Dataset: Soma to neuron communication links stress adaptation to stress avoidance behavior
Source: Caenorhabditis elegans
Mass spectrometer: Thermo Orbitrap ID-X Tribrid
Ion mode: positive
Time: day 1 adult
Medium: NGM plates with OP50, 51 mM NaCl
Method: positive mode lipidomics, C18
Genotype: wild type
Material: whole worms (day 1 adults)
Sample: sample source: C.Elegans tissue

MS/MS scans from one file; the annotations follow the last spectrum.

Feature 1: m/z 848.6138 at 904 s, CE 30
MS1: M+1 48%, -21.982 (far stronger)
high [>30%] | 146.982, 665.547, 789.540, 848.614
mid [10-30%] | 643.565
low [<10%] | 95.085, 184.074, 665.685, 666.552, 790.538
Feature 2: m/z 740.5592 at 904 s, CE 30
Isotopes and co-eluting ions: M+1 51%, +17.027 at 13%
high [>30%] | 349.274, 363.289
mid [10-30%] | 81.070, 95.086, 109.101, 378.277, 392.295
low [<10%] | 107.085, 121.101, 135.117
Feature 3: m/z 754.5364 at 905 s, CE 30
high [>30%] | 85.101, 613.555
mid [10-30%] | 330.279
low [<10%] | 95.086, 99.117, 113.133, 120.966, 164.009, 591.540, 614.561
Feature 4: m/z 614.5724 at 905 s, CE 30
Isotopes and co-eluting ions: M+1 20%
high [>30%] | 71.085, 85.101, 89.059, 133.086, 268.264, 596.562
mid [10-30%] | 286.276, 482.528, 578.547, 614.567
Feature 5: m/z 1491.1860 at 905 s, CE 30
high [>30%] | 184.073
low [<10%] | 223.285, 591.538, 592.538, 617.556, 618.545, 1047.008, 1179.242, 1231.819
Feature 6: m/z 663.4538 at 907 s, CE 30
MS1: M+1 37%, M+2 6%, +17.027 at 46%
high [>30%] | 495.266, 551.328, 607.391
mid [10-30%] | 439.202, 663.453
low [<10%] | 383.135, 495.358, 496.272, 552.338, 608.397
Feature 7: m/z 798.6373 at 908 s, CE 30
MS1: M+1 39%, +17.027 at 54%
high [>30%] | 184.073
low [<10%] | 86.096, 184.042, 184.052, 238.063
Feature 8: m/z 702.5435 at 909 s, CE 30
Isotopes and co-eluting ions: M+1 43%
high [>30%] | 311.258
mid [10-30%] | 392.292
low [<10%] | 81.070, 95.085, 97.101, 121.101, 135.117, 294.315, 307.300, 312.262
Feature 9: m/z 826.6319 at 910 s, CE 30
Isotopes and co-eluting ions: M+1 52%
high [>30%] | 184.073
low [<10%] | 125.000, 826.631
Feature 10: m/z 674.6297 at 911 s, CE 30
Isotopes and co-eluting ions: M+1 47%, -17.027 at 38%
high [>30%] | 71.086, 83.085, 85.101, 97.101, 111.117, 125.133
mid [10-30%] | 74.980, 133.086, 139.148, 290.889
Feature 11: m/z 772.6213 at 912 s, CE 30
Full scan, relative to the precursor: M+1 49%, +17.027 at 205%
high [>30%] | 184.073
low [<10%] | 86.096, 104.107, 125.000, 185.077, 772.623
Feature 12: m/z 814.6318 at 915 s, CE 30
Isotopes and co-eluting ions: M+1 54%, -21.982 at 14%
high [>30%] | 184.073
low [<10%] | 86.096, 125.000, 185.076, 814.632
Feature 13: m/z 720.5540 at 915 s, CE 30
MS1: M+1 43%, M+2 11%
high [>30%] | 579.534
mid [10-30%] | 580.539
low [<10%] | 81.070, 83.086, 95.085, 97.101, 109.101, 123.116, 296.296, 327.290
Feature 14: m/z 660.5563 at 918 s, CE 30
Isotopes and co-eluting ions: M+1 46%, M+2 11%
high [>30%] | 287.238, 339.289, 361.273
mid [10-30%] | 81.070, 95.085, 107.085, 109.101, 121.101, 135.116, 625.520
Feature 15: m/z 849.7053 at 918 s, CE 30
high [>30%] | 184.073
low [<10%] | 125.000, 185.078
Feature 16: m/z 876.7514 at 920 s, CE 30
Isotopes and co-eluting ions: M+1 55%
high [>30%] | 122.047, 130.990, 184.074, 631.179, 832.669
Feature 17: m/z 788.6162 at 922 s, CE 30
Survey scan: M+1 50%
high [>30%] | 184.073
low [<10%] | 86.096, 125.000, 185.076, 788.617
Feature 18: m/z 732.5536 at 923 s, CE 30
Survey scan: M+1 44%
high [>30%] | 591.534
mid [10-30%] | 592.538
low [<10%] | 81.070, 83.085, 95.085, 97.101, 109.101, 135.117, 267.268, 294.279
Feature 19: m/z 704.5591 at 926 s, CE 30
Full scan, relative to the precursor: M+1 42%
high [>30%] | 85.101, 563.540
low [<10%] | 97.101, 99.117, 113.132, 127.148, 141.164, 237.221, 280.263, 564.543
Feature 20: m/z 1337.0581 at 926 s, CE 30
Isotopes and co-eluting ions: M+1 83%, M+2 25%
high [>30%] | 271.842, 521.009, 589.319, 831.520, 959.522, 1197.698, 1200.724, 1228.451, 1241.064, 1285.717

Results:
1 (848.6138): Tentative composition C47H88NNaO8P+.
Peak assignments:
  146.982 = C2H5NaO4P+
  643.565 = C42H75O4+
  789.540 = C44H79NaO8P+ loss of C3H9N
  848.614 = precursor
2 (740.5592): The ion is C42H79NO7P+. Likely class: Glycerophospholipids.
Peak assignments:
  81.070 = C6H9+
  95.086 = C7H11+
  107.085 = C8H11+
  109.101 = C8H13+
  121.101 = C9H13+
  135.117 = C10H15+
  349.274 = C22H37O3+
  363.289 = C23H39O3+
3 (754.5364): [M+Na]+ of PE 35:1, C40H78NO8P. Another ion of the same compound would help confirm this.
Peak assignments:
  85.101 = C6H13+
  95.086 = C7H11+
  99.117 = C7H15+
  113.133 = C8H17+
  164.009 = C2H8NNaO4P+
  330.279 = C22H36NO+
4 (614.5724): Likely formula C37H75NO5 ([M+H]+, ion C37H76NO5+). Likely class: Sphingolipids.
Peak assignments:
  71.085 = C5H11+
  85.101 = C6H13+
  482.528 = C32H68NO+
  596.562 = C37H74NO4+ loss of H2O
  614.567 = precursor
5 (1491.1860): No confident match or formula.
6 (663.4538): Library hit: Tris(2,4-di-tert-butylphenyl)phosphate; C42H63O4P; [M+H]+; CC(C)(C)c1ccc(OP(=O)(Oc2ccc(C(C)(C)C)cc2C(C)(C)C)Oc2ccc(C(C)(C)C)cc2C(C)(C)C)c(C(C)(C)C)c1. Compound class: Organic phosphoric acids and derivatives.
Peak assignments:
  439.202 = C26H32O4P+
  495.266 = C30H40O4P+
  551.328 = C34H48O4P+
  607.391 = C38H56O4P+ loss of C4H8
  663.453 = precursor
7 (798.6373): [M+H]+ of PC O-38:3, C46H88NO7P (rule-based lipid annotation). Sum composition; the individual chains are not resolved.
Peak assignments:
  184.073 = C5H15NO4P+
8 (702.5435): The ion is C39H77NO7P+. Likely class: Glycerophospholipids.
Peak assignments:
  81.070 = C6H9+
  95.085 = C7H11+
  97.101 = C7H13+
  121.101 = C9H13+
  135.117 = C10H15+
  294.315 = C20H40N+
  311.258 = C19H35O3+
  392.292 = C20H43NO4P+
9 (826.6319): Likely formula C47H88NO8P ([M+H]+, ion C47H89NO8P+). Likely class: Glycerophospholipids.
Peak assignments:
  184.073 = C5H15NO4P+
  826.631 = precursor
10 (674.6297): The ion is C40H84NO6+. Another ion of the same compound would help confirm this.
Peak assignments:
  71.086 = C5H11+
  83.085 = C6H11+
  85.101 = C6H13+
  97.101 = C7H13+
  111.117 = C8H15+
  125.133 = C9H17+
  139.148 = C10H19+
11 (772.6213): ether phosphatidylcholine; PC O-36:2; C44H86NO7P; [M+H]+.
Peak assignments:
  184.073 = C5H15NO4P+
  772.623 = precursor
12 (814.6318): Likely formula C46H88NO8P ([M+H]+, ion C46H89NO8P+). Likely class: Glycerophospholipids.
Peak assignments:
  184.073 = C5H15NO4P+
  814.632 = precursor
13 (720.5540): phosphatidylethanolamine; PE 34:0; C39H78NO8P; [M+H]+.
Peak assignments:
  81.070 = C6H9+
  83.086 = C6H11+
  95.085 = C7H11+
  97.101 = C7H13+
  109.101 = C8H13+
  123.116 = C9H15+
  327.290 = C20H39O3+
  579.534 = C37H71O4+
14 (660.5563): Fragments are those of a diacylglycerol. Mass fits DG 18:1_20:4, C41H70O5, as [M+NH4]+. Double-bond positions are not determined.
Peak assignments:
  81.070 = C6H9+
  95.085 = C7H11+
  107.085 = C8H11+
  109.101 = C8H13+
  121.101 = C9H13+
  135.116 = C10H15+
  339.289 = C21H39O3+
  361.273 = C23H37O3+
15 (849.7053): The ion is C47H98N2O8P+. Likely class: Glycerophospholipids.
Peak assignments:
  184.073 = C5H15NO4P+
16 (876.7514): Not annotated.
17 (788.6162): Likely formula C44H86NO8P ([M+H]+, ion C44H87NO8P+). Likely class: Glycerophospholipids.
Peak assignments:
  184.073 = C5H15NO4P+
  788.617 = precursor
18 (732.5536): PE 35:1, C40H78NO8P, [M+H]+; phosphatidylethanolamine by its class-specific fragments.
Peak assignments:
  81.070 = C6H9+
  83.085 = C6H11+
  95.085 = C7H11+
  97.101 = C7H13+
  109.101 = C8H13+
  591.534 = C38H71O4+
19 (704.5591): The ion is C39H79NO7P+. Likely class: Glycerophospholipids.
Peak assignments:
  85.101 = C6H13+
  99.117 = C7H15+
  280.263 = C18H34NO+
  563.540 = C37H71O3+
20 (1337.0581): Unassigned.
